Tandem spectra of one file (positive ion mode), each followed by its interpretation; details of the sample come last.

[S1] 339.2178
(93.0701, 4663)[C7H9+]  (99.0442, 6855)[C5H7O2+]  (107.0856, 4978)[C8H11+]  (109.0650, 7402)[C7H9O+]  (111.0806, 8154)[C7H11O+]  (123.0805, 5645)  (125.0962, 6079)  (127.0756, 4731)[C7H11O2+]  (165.0912, 4746)[C10H13O2+ (C9H18O3 lost)]  (339.2157, 10000)[C19H31O5+ precursor]
Annotation: Composition C19H31O5+; not identified further. Confidence 1.00. tR 188 s.

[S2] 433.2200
(107.0492, 10000)[C7H7O+]  (131.0493, 4810)[C9H7O+]  (133.0649, 2091)[C9H9O+]  (147.0805, 1914)[C10H11O+]  (159.0807, 1266)[C11H11O+]  (173.0963, 2225)[C12H13O+]  (187.1119, 3894)[C13H15O+]  (213.1278, 1422)[C15H17O+]  (307.1688, 4429)[C21H23O2+ (C3H10O5 lost)]  (433.2206, 2805)[C24H33O7+ precursor]
Annotation: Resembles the [M+H]+ spectrum of 2-[1,7-bis(4-hydroxyphenyl)heptan-3-yloxy]-6-(hydroxymethyl)oxane-3,4,5-triol (OCC1OC(OC(CCCCc2ccc(O)cc2)CCc2ccc(O)cc2)C(O)C(O)C1O, m/z 463.2326); the precursor differs by -CH2O. Likely C24H32O7, observed as [M+H]+. The link is tentative. tR 194 s.

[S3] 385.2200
(95.0856, 2008)[C7H11+]  (97.0651, 1969)[C6H9O+]  (99.0442, 5337)[C5H7O2+]  (109.0651, 2754)[C7H9O+]  (123.0805, 2277)  (125.0961, 2192)  (127.0753, 2217)[C7H11O2+]  (165.0913, 2411)[C10H13O2+]  (183.1022, 2998)[C10H15O3+]  (385.2208, 10000)[C20H33O7+ precursor]
Annotation: Composition C20H33O7+; not identified further. Another ion of the same compound would help confirm this. Confidence 0.92. tR 200 s.

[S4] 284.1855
(93.0701, 4646)[C7H9+ (C8H17NO4 lost)]  (99.0442, 8286)[C5H7O2+ (C10H19NO2 lost)]  (101.0599, 7305)[C5H9O2+ (C10H17NO2 lost)]  (121.1014, 10000)  (139.1118, 4275)[C9H15O+ (C6H11NO3 lost)]  (183.1017, 7002)[C10H15O3+ (C5H11NO lost)]  (191.1069, 4971)[C12H15O2+ (C3H11NO2 lost)]  (231.1384, 4246)[C15H19O2+ (2 H2O + NH3 lost)]  (249.1487, 8257)[C15H21O3+ (H2O + NH3 lost)]  (267.1592, 6421)[C15H23O4+ (NH3 lost)]
Annotation: Ion C15H26NO4+, likely [M+NH4]+ of C15H22O4; structure open. Confidence 0.97. tR 204 s.

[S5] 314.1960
(59.0497, 2900)[C3H7O+]  (69.0339, 6011)[C4H5O+]  (93.0700, 3049)[C7H9+]  (95.0493, 3247)[C6H7O+]  (97.0285, 8726)[C5H5O2+]  (99.0442, 10000)[C5H7O2+]  (107.0855, 2869)[C8H11+]  (125.0962, 6572)  (165.0913, 3059)[C10H13O2+ (C6H15NO3 lost)]  (297.1329, 4817)
Annotation: Ion C16H28NO5+, likely [M+NH4]+ of C16H24O5; structure open. Confidence 0.95. tR 208 s.

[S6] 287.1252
(59.0497, 1166)[C3H7O+]  (81.0700, 869)[C6H9+]  (85.0649, 792)[C5H9O+]  (93.0699, 1359)[C7H9+ (C8H11NaO4 lost)]  (95.0858, 1018)[C7H11+ (C8H9NaO4 lost)]  (107.0855, 728)[C8H11+ (C7H9NaO4 lost)]  (111.0806, 755)[C7H11O+ (C8H9NaO3 lost)]  (121.1013, 750)  (125.0962, 980)  (287.1253, 10000)[C15H20NaO4+ precursor]
Annotation: Composition C15H20NaO4+; not identified further. Another ion of the same compound would help confirm this. Confidence 0.93. tR 236 s.

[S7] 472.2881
(95.0856, 3628)[C7H11+]  (99.0442, 4697)[C5H7O2+]  (107.0857, 2649)[C8H11+]  (137.1326, 4832)[C10H17+]  (167.1069, 2059)[C10H15O2+]  (203.1434, 2668)[C14H19O+]  (213.1278, 3333)[C15H17O+]  (231.1384, 10000)[C15H19O2+]  (249.1486, 6562)[C15H21O3+]  (267.1591, 9731)[C15H23O4+]
Annotation: Ion C24H42NO8+, likely [M+NH4]+ of C24H38O8; structure open. Confidence 0.92. tR 257 s.

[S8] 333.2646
(67.0547, 5303)[C5H7+]  (81.0702, 10000)[C6H9+]  (83.0859, 3840)[C6H11+]  (93.0701, 6489)[C7H9+]  (95.0857, 8469)[C7H11+]  (107.0858, 4795)[C8H11+]  (109.1014, 6106)[C8H13+]  (121.1014, 6050)  (135.1171, 3812)[C10H15+ (C8H22O5 lost)]  (279.2318, 8450)[C18H31O2+ (3 H2O lost)]
Annotation: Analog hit: FA 18:1;O2 | [M+H]+ | delta +18.0106 | +H2O. Ion formula C18H37O5+. The link is tentative. tR 269 s.

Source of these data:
Organism: Homo sapiens
Acquired on: Q Exactive
Extract: ethanol-water (9:1)
Material: arm skin
Method: C18 positive ESI, Q Exactive
Clinical group: healthy
Study: Amerindians UrbanizationGradient
Keywords: feces, urine, skin, urban
